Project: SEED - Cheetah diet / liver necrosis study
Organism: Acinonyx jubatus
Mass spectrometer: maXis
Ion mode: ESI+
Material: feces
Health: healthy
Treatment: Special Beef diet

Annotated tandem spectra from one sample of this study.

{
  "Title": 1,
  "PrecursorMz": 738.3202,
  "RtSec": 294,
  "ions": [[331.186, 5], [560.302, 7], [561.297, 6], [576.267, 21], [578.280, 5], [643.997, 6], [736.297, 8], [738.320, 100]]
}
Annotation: Not annotated.

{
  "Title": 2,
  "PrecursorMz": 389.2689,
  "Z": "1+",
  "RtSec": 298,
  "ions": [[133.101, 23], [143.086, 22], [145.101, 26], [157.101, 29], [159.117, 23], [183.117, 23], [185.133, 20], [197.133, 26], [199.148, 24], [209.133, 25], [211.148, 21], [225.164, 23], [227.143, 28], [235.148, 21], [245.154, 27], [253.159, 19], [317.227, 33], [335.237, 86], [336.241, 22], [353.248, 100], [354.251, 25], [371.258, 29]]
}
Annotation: Ion formula C24H37O4+; adduct and structure open. Estimated probability 1.00.
Peaks:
- 133.101 C10H13+
- 143.086 C11H11+
- 145.101 C11H13+
- 157.101 C12H13+
- 159.117 C12H15+
- 183.117 C14H15+
- 185.133 C14H17+
- 197.133 C15H17+
- 199.148 C15H19+
- 209.133 C16H17+
- 211.148 C16H19+
- 225.164 C17H21+
- 227.143 C16H19O+
- 245.154 C16H21O2+
- 317.227 C24H29+ (H8O4 lost)
- 335.237 C24H31O+ (3 H2O lost)
- 353.248 C24H33O2+ (2 H2O lost)
- 371.258 C24H35O3+ (H2O lost)

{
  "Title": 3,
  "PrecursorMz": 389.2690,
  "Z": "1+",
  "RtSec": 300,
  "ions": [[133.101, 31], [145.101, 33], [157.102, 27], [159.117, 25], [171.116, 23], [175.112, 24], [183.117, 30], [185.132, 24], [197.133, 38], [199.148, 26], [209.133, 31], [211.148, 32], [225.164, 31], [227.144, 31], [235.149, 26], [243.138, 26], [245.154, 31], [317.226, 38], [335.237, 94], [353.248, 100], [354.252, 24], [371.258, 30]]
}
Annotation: Ion formula C24H37O4+; adduct and structure open. Estimated probability 1.00.
Peaks:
- 133.101 C10H13+
- 145.101 C11H13+
- 157.102 C12H13+
- 159.117 C12H15+
- 171.116 C13H15+
- 175.112 C12H15O+
- 183.117 C14H15+
- 185.132 C14H17+
- 197.133 C15H17+
- 199.148 C15H19+
- 209.133 C16H17+
- 211.148 C16H19+
- 225.164 C17H21+
- 227.144 C16H19O+
- 243.138 C16H19O2+
- 245.154 C16H21O2+
- 317.226 C24H29+ (H8O4 lost)
- 335.237 C24H31O+ (3 H2O lost)
- 353.248 C24H33O2+ (2 H2O lost)
- 371.258 C24H35O3+ (H2O lost)

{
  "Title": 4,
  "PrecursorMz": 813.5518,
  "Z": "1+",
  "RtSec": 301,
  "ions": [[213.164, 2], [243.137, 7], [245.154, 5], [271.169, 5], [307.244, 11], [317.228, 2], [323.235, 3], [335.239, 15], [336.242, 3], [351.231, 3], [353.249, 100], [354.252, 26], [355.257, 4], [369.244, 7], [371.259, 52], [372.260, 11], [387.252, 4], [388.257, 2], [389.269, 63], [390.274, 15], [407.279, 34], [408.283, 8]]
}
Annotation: Ion formula C48H77O10+; adduct and structure open. Estimated probability 1.00.
Peaks:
- 243.137 C16H19O2+
- 245.154 C16H21O2+
- 271.169 C18H23O2+
- 353.249 C24H33O2+
- 371.259 C24H35O3+
- 389.269 C24H37O4+
- 407.279 C24H39O5+

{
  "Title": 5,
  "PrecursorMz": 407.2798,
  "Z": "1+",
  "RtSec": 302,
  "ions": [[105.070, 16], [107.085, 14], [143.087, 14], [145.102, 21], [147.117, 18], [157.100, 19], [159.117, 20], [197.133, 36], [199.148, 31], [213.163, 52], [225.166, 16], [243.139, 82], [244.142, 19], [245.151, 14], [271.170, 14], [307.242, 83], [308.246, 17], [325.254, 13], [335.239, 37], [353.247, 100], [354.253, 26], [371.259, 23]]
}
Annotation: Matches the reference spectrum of 3-alpha-7-beta-12-keto. Formula C24H38O5, ion [M+H]+, structure CC(CCC(=O)O)C1CCC2C3C(O)CC4CC(O)CCC4(C)C3CC(=O)C12C.
Peaks:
- 105.070 C8H9+
- 107.085 C8H11+
- 145.102 C11H13+
- 147.117 C11H15+
- 159.117 C12H15+
- 197.133 C15H17+
- 199.148 C15H19+
- 213.163 C16H21+
- 307.242 C23H31+
- 353.247 C24H33O2+ (3 H2O lost)
- 371.259 C24H35O3+ (2 H2O lost)

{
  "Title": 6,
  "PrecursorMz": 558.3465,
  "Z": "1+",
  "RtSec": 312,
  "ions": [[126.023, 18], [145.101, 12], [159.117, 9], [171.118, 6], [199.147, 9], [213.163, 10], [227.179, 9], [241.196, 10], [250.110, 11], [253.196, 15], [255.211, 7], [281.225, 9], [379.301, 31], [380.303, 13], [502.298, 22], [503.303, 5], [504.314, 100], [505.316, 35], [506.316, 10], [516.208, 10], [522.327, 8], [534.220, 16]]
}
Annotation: C29H52NO7S+; most likely C29H51NO7S as [M+H]+. No structure assigned. Estimated probability 0.91.
Possible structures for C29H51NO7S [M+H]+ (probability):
- CC(CCCC(C)C1CCC2C3C(O)CC4CC(O)CCC4(C)C3CC(O)C12C)C(=O)NCCS(=O)(=O)O 44%
- something else 56%
Peaks:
- 126.023 C2H8NO3S+
- 145.101 C11H13+
- 159.117 C12H15+
- 199.147 C15H19+
- 227.179 C17H23+
- 241.196 C18H25+
- 250.110 C10H20NO4S+
- 253.196 C19H25+
- 255.211 C19H27+
- 504.314 C29H46NO4S+ (3 H2O lost)

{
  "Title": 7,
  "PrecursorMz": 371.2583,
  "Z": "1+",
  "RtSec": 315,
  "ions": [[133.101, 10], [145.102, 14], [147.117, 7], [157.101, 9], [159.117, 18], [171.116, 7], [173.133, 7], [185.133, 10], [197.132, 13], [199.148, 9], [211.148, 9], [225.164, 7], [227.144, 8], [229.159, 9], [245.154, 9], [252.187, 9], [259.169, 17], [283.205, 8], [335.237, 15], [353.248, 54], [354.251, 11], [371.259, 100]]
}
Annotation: Ion formula C24H35O3+; adduct and structure open. Estimated probability 1.00.
Peaks:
- 133.101 C10H13+
- 145.102 C11H13+
- 147.117 C11H15+
- 157.101 C12H13+
- 159.117 C12H15+
- 171.116 C13H15+
- 173.133 C13H17+
- 185.133 C14H17+
- 197.132 C15H17+
- 199.148 C15H19+
- 211.148 C16H19+
- 225.164 C17H21+
- 227.144 C16H19O+
- 229.159 C16H21O+
- 245.154 C16H21O2+
- 252.187 C19H24+•
- 259.169 C17H23O2+
- 283.205 C20H27O+ (C4H8O2 lost)
- 335.237 C24H31O+ (2 H2O lost)
- 353.248 C24H33O2+ (H2O lost)
- 371.259 C24H35O3+ (precursor)

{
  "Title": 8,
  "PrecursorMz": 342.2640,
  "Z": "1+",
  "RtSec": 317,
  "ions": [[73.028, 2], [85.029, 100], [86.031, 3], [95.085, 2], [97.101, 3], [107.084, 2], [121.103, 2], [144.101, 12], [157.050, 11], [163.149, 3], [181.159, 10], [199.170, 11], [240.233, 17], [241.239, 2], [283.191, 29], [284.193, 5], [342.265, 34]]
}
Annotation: Level 3: CAR 12:1 | C19H35NO4 | [M+H]+.
Peaks:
- 85.029 C4H5O2+
- 144.101 C7H14NO2+
- 157.050 C7H9O4+
- 181.159 C12H21O+
- 199.170 C12H23O2+
- 240.233 C15H30NO+
- 283.191 C16H27O4+ (C3H9N lost)
- 342.265 C19H36NO4+ (precursor)

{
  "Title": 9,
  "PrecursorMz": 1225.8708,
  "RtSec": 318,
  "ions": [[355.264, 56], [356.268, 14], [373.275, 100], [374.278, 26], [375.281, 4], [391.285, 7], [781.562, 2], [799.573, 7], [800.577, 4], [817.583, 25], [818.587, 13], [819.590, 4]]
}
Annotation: Not annotated.

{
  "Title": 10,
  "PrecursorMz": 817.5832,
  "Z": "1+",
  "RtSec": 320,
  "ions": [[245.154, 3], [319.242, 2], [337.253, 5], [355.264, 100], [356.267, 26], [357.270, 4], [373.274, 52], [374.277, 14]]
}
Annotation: Ion formula C48H81O10+; adduct and structure open. Estimated probability 1.00.
Peaks:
- 337.253 C24H33O+
- 355.264 C24H35O2+
- 373.274 C24H37O3+

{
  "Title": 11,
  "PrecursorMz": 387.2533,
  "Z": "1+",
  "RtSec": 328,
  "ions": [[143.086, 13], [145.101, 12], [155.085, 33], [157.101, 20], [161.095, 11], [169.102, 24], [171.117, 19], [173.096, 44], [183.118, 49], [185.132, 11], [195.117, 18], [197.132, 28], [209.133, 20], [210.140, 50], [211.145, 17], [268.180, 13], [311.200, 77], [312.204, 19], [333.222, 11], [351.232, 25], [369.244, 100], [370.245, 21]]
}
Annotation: Ion formula C24H35O4+; adduct and structure open. Estimated probability 1.00.
Peaks:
- 143.086 C11H11+
- 145.101 C11H13+
- 155.085 C12H11+
- 157.101 C12H13+
- 161.095 C11H13O+
- 169.102 C13H13+
- 171.117 C13H15+
- 173.096 C12H13O+
- 183.118 C14H15+
- 185.132 C14H17+
- 195.117 C15H15+
- 197.132 C15H17+
- 209.133 C16H17+
- 210.140 C16H18+•
- 311.200 C21H27O2+ (C3H8O2 lost)
- 333.222 C24H29O+ (3 H2O lost)
- 351.232 C24H31O2+ (2 H2O lost)
- 369.244 C24H33O3+ (H2O lost)

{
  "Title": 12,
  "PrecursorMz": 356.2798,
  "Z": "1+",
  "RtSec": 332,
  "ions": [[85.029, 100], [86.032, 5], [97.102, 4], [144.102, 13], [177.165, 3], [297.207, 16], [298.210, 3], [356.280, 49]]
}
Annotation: CAR 13:1, C20H37NO4, [M+H]+; acylcarnitine by its class-specific fragments. Double-bond position and branching are not determined.
Peaks:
- 85.029 C4H5O2+
- 97.102 C7H13+
- 144.102 C7H14NO2+
- 297.207 C17H29O4+ (C3H9N lost)
- 356.280 C20H38NO4+ (precursor)

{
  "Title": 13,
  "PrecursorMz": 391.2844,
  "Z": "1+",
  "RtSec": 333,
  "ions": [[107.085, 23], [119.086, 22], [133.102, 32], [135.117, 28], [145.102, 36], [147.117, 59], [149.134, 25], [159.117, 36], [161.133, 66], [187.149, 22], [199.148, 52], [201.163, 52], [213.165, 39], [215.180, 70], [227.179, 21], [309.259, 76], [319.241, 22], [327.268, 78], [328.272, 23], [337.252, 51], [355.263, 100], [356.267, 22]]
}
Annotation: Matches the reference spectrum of 12-Ketolithocholic acid. Formula C24H38O4, ion [M+H]+, structure CC(CCC(=O)O)C1CCC2C3CCC4CC(O)CCC4(C)C3CC(=O)C12C.
Peaks:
- 107.085 C8H11+
- 119.086 C9H11+
- 133.102 C10H13+
- 135.117 C10H15+
- 145.102 C11H13+
- 147.117 C11H15+
- 159.117 C12H15+
- 161.133 C12H17+
- 187.149 C14H19+
- 199.148 C15H19+
- 201.163 C15H21+
- 213.165 C16H21+
- 215.180 C16H23+
- 227.179 C17H23+
- 309.259 C23H33+ (CH6O4 lost)
- 327.268 C23H35O+ (CH2O2 + H2O lost)
- 337.252 C24H33O+ (3 H2O lost)
- 355.263 C24H35O2+ (2 H2O lost)

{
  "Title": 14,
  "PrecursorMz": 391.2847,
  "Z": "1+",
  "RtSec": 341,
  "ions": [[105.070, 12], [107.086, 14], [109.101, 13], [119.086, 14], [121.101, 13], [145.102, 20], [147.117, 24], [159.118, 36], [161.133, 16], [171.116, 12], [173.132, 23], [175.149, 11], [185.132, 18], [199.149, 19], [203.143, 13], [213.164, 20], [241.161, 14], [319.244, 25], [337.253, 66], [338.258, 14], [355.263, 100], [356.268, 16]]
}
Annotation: Ion formula C24H39O4+; adduct and structure open. Estimated probability 1.00.
Peaks:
- 105.070 C8H9+
- 107.086 C8H11+
- 109.101 C8H13+
- 119.086 C9H11+
- 121.101 C9H13+
- 145.102 C11H13+
- 147.117 C11H15+
- 159.118 C12H15+
- 161.133 C12H17+
- 171.116 C13H15+
- 173.132 C13H17+
- 175.149 C13H19+
- 185.132 C14H17+
- 199.149 C15H19+
- 203.143 C14H19O+
- 213.164 C16H21+
- 337.253 C24H33O+ (3 H2O lost)
- 355.263 C24H35O2+ (2 H2O lost)

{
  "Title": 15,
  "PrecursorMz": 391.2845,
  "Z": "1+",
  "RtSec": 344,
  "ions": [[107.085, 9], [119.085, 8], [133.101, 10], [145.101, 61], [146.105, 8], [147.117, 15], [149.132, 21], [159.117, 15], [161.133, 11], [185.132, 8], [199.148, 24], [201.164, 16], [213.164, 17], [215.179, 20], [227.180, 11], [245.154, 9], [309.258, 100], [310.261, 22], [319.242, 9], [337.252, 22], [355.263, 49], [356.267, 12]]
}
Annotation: Putatively 12-Ketolithocholic acid (C24H38O4, [M+H]+): CC(CCC(=O)O)C1CCC2C3CCC4CC(O)CCC4(C)C3CC(=O)C12C.
Peaks:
- 107.085 C8H11+
- 119.085 C9H11+
- 133.101 C10H13+
- 145.101 C11H13+
- 147.117 C11H15+
- 149.132 C11H17+
- 159.117 C12H15+
- 161.133 C12H17+
- 185.132 C14H17+
- 199.148 C15H19+
- 201.164 C15H21+
- 213.164 C16H21+
- 215.179 C16H23+
- 227.180 C17H23+
- 245.154 C16H21O2+
- 309.258 C23H33+ (CH6O4 lost)
- 319.242 C24H31+ (H8O4 lost)
- 337.252 C24H33O+ (3 H2O lost)
- 355.263 C24H35O2+ (2 H2O lost)

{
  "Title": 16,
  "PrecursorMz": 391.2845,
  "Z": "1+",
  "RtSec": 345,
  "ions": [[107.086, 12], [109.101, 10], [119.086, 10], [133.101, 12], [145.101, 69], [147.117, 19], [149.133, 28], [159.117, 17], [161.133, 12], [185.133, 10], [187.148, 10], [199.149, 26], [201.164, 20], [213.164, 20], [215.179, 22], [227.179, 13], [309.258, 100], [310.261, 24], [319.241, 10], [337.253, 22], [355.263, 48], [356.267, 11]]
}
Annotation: Putatively 12-Ketolithocholic acid (C24H38O4, [M+H]+): C1(C(C)CCC(=O)O)CCC2C3CCC4CC(O)CCC4(C)C3CC(=O)C12C.
Peaks:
- 107.086 C8H11+
- 109.101 C8H13+
- 119.086 C9H11+
- 133.101 C10H13+
- 145.101 C11H13+
- 147.117 C11H15+
- 149.133 C11H17+
- 159.117 C12H15+
- 161.133 C12H17+
- 185.133 C14H17+
- 187.148 C14H19+
- 199.149 C15H19+
- 201.164 C15H21+
- 213.164 C16H21+
- 215.179 C16H23+
- 227.179 C17H23+
- 309.258 C23H33+ (CH6O4 lost)
- 319.241 C24H31+ (H8O4 lost)
- 337.253 C24H33O+ (3 H2O lost)
- 355.263 C24H35O2+ (2 H2O lost)

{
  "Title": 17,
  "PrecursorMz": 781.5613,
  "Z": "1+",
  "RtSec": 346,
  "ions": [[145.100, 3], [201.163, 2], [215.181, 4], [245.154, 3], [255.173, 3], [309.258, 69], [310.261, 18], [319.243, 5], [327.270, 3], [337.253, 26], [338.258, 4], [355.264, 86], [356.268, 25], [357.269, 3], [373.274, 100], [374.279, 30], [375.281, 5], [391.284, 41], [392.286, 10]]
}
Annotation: Ion formula C48H77O8+; adduct and structure open. Estimated probability 1.00.
Peaks:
- 309.258 C23H33+
- 319.243 C24H31+
- 337.253 C24H33O+
- 355.264 C24H35O2+
- 373.274 C24H37O3+
- 391.284 C24H39O4+

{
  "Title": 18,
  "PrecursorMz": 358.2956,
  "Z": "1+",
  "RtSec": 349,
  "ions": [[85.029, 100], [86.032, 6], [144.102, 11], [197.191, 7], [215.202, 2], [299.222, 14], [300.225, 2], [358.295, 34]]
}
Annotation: CAR 13:0, C20H39NO4, [M+H]+; acylcarnitine by its class-specific fragments.
Peaks:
- 85.029 C4H5O2+
- 144.102 C7H14NO2+
- 197.191 C13H25O+
- 299.222 C17H31O4+ (C3H9N lost)
- 358.295 C20H40NO4+ (precursor)

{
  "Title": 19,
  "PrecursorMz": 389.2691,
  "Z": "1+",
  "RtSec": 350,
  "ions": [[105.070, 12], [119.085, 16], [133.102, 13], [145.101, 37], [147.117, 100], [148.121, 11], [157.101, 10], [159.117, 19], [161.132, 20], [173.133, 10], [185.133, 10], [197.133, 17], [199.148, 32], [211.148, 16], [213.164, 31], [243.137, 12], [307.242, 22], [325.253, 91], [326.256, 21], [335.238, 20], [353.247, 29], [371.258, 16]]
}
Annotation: Ion formula C24H37O4+; adduct and structure open. Estimated probability 1.00.
Peaks:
- 105.070 C8H9+
- 119.085 C9H11+
- 145.101 C11H13+
- 147.117 C11H15+
- 157.101 C12H13+
- 159.117 C12H15+
- 161.132 C12H17+
- 173.133 C13H17+
- 185.133 C14H17+
- 197.133 C15H17+
- 199.148 C15H19+
- 211.148 C16H19+
- 213.164 C16H21+
- 243.137 C16H19O2+
- 307.242 C23H31+ (CH6O4 lost)
- 325.253 C23H33O+ (CH2O2 + H2O lost)
- 335.238 C24H31O+ (3 H2O lost)
- 353.247 C24H33O2+ (2 H2O lost)
- 371.258 C24H35O3+ (H2O lost)

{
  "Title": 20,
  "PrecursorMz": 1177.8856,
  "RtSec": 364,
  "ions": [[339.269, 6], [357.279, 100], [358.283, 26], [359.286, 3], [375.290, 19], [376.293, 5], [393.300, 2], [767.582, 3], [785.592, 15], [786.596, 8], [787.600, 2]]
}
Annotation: No confident match or formula.

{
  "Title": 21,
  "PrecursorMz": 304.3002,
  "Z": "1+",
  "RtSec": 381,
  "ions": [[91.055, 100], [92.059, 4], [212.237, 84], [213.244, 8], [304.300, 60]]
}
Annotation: Benzododecinium, CCCCCCCCCCCC[N+](C)(C)Cc1ccccc1 or a close isomer (C21H38N, [M]+). Likely class: Benzene and substituted derivatives. Estimated probability 0.96.
Possible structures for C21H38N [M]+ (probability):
- Benzododecinium, CCCCCCCCCCCC[N+](C)(C)Cc1ccccc1 96%
- something else 4%
Peaks:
- 91.055 C7H7+
- 212.237 C14H30N+ (C7H8 lost)
- 304.300 C21H38N+ (precursor)

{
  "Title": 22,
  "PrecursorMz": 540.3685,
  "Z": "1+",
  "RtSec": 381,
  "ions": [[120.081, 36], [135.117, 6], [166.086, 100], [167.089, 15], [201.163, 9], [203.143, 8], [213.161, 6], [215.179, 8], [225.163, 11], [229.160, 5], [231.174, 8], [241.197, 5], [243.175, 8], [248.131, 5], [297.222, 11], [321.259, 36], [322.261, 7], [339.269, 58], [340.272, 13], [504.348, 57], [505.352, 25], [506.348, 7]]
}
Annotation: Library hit: Phe-DCA; C33H49NO5; [M+H]+; CC(CCC(=O)NC(Cc1ccccc1)C(=O)O)C1CCC2C3CCC4CC(O)CCC4(C)C3CC(O)C12C. The isomer Phenylalanine conjugated chenodeoxycholic acid (CC(CCC(=O)NC(Cc1ccccc1)C(=O)O)C1CCC2C3C(O)CC4CC(O)CCC4(C)C3CCC12C) fits about as well.
Peaks:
- 120.081 C8H10N+
- 135.117 C10H15+
- 166.086 C9H12NO2+
- 201.163 C15H21+
- 203.143 C14H19O+
- 215.179 C16H23+
- 225.163 C17H21+
- 231.174 C16H23O+
- 243.175 C17H23O+
- 339.269 C24H35O+
- 504.348 C33H46NO3+ (2 H2O lost)

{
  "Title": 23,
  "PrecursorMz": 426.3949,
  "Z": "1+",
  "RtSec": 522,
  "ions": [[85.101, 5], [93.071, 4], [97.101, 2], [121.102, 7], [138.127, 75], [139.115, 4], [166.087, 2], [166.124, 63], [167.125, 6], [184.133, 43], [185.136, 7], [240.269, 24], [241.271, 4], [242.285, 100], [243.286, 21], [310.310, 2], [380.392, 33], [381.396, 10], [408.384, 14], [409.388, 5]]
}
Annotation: C26H52NO3+; most likely C26H51NO3 as [M+H]+. No structure assigned. Estimated probability 0.99.
Possible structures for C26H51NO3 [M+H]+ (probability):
- CCCCCCCCCCCCCCCCNC(=O)CCCCCCCCC(=O)O (in silico) 18%
- something else 82%
Peaks:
- 85.101 C6H13+
- 121.102 C9H13+
- 138.127 C9H16N+
- 166.124 C10H16NO+
- 184.133 C10H18NO2+
- 240.269 C16H34N+
- 242.285 C16H36N+
- 408.384 C26H50NO2+ (H2O lost)

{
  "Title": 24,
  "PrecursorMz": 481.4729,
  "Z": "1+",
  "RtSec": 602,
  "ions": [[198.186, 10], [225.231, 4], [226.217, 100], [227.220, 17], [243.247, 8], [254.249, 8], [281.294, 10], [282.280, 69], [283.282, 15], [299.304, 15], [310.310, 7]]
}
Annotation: C30H61N2O2+; most likely C30H60N2O2 as [M+H]+. No structure assigned. Estimated probability 0.97.
Possible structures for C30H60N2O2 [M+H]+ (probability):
- CCCCCCCCCCCCCCCC(=O)NCCNC(=O)CCCCCCCCCCC (in silico) 18%
- something else 82%
Peaks:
- 198.186 C12H24NO+
- 226.217 C14H28NO+
- 254.249 C16H32NO+
- 282.280 C18H36NO+
- 310.310 C20H40NO+

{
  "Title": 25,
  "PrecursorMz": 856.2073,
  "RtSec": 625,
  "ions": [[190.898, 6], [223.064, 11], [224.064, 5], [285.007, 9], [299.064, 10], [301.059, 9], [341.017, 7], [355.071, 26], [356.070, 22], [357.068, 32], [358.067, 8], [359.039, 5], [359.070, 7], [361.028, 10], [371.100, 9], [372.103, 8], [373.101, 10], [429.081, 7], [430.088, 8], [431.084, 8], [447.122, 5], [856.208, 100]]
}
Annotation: No confident match or formula.

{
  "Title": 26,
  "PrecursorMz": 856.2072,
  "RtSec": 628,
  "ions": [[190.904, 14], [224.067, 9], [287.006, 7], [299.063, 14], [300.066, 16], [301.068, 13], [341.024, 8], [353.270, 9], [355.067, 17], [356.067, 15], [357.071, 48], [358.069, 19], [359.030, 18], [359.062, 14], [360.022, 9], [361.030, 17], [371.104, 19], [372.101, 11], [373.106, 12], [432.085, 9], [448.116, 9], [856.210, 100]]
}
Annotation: Unknown.

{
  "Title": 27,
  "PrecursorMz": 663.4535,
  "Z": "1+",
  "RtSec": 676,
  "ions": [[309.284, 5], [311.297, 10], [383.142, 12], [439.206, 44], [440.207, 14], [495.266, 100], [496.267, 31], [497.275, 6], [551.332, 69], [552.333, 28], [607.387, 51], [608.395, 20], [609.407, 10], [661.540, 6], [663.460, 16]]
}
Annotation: [M+H]+ of Tris(2,4-di-tert-butylphenyl)phosphate (C42H63O4P); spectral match. CC(C)(C)c1ccc(OP(=O)(Oc2ccc(C(C)(C)C)cc2C(C)(C)C)Oc2ccc(C(C)(C)C)cc2C(C)(C)C)c(C(C)(C)C)c1.
Peaks:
- 495.266 C30H40O4P+
- 663.460 C42H64O4P+ (precursor)
